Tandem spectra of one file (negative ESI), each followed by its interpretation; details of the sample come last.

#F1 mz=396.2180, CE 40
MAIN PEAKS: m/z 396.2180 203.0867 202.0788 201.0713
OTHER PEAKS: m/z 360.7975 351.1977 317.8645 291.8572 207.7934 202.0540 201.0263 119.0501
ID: Level 4: C24H31NO4 | [M-H]-. RT = 3.3 min.
Peak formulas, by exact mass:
  m/z 396.2180 precursor
  m/z 351.1977 C23H27O3-
  m/z 119.0501 C8H7O-

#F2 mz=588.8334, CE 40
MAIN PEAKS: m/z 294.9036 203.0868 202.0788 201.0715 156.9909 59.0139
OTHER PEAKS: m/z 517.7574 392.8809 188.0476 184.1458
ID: Unassigned. RT = 3.7 min

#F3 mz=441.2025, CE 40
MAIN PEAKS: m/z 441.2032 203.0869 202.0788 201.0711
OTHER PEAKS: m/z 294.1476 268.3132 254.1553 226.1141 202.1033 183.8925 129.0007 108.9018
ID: C24H29N2O6- fits the precursor and fragments; [M-H]- of C24H30N2O6. Structure not assigned. RT = 3.8 min.
Peak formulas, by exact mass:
  m/z 441.2032 precursor
  m/z 254.1553 C17H20NO-

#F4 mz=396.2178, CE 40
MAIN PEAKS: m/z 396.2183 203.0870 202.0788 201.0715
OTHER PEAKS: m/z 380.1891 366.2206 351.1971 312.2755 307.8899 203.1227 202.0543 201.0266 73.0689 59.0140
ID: Formula C24H31NO4 ([M-H]-), rings plus double bonds: 10. No structure assigned. RT = 3.9 min.
Peak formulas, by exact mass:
  m/z 396.2183 precursor
  m/z 351.1971 C23H27O3-

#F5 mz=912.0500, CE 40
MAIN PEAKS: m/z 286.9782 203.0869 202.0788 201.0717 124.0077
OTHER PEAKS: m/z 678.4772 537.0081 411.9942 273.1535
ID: No confident match or formula. RT = 4.0 min

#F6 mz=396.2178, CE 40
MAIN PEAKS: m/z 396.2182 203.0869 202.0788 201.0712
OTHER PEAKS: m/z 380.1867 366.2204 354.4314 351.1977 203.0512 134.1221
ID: Formula C24H31NO4 ([M-H]-), rings plus double bonds: 10. No structure assigned. RT = 4.1 min.
Peak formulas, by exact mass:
  m/z 396.2182 precursor
  m/z 380.1867 C23H26NO4-
  m/z 351.1977 C23H27O3-

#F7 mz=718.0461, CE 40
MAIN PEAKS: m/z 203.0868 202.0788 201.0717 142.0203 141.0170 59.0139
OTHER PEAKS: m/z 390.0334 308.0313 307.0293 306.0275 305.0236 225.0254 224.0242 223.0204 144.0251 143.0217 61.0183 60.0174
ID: No confident match or formula. RT = 4.2 min

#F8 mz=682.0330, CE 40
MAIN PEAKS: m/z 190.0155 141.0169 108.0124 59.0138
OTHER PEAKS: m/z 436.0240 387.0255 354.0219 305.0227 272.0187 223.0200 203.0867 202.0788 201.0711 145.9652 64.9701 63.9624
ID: Not annotated. RT = 4.2 min

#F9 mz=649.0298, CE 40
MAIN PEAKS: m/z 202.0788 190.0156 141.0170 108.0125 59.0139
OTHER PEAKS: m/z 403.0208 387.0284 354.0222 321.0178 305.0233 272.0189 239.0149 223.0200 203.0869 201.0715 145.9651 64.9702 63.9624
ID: Not annotated. RT = 4.2 min

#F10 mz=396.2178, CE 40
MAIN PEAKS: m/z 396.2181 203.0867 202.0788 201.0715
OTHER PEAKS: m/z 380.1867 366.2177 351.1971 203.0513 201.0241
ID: Formula only (level 4): C24H31NO4, [M-H]-. RT = 4.3 min.
Peak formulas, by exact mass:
  m/z 396.2181 precursor
  m/z 380.1867 C23H26NO4-
  m/z 351.1971 C23H27O3-

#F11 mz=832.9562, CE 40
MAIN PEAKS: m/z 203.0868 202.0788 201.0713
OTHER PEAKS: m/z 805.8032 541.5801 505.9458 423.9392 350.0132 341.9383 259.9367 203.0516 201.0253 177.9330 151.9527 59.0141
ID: No annotation. RT = 4.3 min

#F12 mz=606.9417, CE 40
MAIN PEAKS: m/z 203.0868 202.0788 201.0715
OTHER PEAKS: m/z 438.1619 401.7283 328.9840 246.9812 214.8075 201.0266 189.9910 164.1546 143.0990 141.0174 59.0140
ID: Unknown. RT = 4.4 min

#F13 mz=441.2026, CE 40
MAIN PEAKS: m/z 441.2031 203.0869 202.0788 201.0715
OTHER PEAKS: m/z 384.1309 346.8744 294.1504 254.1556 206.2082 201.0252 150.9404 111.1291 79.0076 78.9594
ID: Formula only (level 4): C24H30N2O6, [M-H]-. RT = 4.7 min.
Peak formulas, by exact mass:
  m/z 441.2031 precursor
  m/z 254.1556 C17H20NO-

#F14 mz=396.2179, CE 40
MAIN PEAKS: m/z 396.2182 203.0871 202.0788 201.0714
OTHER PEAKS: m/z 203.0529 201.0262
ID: C24H30NO4- fits the precursor and fragments; [M-H]- of C24H31NO4. Structure not assigned. RT = 4.7 min

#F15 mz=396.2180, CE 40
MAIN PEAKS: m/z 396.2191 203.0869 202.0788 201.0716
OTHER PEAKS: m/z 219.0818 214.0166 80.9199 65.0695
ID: Level 4: C24H31NO4 | [M-H]-. RT = 4.9 min

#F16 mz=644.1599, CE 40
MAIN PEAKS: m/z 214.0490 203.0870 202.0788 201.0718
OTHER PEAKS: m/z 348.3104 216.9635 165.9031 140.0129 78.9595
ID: No confident match or formula. RT = 5.1 min

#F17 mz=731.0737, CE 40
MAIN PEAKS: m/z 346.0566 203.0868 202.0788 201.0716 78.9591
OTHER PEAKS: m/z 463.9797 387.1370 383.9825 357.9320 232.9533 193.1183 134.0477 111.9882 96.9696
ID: Not annotated. RT = 5.3 min

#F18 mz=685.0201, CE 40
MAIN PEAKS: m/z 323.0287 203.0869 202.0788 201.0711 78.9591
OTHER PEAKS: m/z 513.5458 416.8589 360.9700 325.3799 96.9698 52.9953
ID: Not annotated. RT = 5.4 min

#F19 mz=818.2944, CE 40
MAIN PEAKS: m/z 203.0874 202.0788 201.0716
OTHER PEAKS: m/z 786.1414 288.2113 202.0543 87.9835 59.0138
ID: No confident match or formula. RT = 5.7 min

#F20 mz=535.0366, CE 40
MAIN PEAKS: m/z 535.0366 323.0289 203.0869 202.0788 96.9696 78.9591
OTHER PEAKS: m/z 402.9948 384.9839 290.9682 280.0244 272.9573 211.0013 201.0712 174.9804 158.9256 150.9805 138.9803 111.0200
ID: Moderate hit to UDP-xylose, O=c1ccn(C2OC(COP(=O)(O)OP(=O)(O)OC3OCC(O)C(O)C3O)C(O)C2O)c(=O)[nH]1; C14H22N2O16P2 as [M-H]-. The formula is firmer than the structure. Belongs to Nucleosides, nucleotides, and analogues / Pyrimidine nucleotides. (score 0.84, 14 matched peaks). RT = 5.8 min.
Peak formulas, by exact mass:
  m/z 535.0366 precursor
  m/z 384.9839 C9H11N2O11P2-
  m/z 323.0289 C9H12N2O9P-
  m/z 290.9682 C5H9O10P2-
  m/z 272.9573 C5H7O9P2-
  m/z 211.0013 C5H8O7P-
  m/z 174.9804 C5H4O5P-
  m/z 150.9805 C3H4O5P-
  m/z 138.9803 C2H4O5P-
  m/z 111.0200 C4H3N2O2-
  m/z 96.9696 H2O4P-
  m/z 78.9591 O3P-

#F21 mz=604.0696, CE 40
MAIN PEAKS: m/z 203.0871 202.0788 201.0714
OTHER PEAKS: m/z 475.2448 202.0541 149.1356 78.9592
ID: The ion is C16H24N5O16P2-. Likely class: Purine nucleotides. Estimated probability 0.98. RT = 6.0 min.
Peak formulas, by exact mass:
  m/z 78.9592 O3P-

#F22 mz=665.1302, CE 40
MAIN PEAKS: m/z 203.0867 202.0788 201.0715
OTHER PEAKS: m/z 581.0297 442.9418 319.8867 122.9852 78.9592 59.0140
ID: No annotation. RT = 6.0 min

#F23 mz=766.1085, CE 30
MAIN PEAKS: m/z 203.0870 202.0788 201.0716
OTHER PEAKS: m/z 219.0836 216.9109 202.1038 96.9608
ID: No annotation. RT = 6.1 min

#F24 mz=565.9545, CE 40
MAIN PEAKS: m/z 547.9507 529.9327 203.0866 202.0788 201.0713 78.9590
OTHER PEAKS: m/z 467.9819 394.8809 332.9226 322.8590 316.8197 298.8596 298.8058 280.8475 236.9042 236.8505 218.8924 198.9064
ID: Unknown. RT = 6.1 min

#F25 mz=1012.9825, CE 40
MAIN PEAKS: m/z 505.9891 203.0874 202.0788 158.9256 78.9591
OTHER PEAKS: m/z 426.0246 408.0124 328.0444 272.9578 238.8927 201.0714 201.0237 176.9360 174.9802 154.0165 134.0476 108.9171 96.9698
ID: Not annotated. RT = 6.2 min

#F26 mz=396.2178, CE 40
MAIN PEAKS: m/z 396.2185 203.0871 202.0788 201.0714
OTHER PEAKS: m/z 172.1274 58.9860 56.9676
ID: Formula only (level 4): C24H31NO4, [M-H]-. RT = 6.7 min

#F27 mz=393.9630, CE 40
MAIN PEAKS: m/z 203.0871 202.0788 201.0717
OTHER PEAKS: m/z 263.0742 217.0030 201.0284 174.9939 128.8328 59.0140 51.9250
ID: No confident match or formula. RT = 6.8 min

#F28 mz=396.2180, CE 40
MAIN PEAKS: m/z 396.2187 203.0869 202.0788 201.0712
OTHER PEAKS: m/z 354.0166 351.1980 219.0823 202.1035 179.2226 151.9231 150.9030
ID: Level 4: C24H31NO4 | [M-H]-. RT = 7.7 min

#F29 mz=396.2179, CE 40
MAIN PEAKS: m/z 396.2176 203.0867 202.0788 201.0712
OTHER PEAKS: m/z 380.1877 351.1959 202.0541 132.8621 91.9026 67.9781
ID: Formula only (level 4): C24H31NO4, [M-H]-. RT = 7.8 min

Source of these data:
Instrument: Thermo Orbitrap Exploris 120
This injection: run type: pooled QC; chromatography: HILIC; Premier ZHILIC column (2.1 × 100 mm, 1.7 μm); material: Colon
Data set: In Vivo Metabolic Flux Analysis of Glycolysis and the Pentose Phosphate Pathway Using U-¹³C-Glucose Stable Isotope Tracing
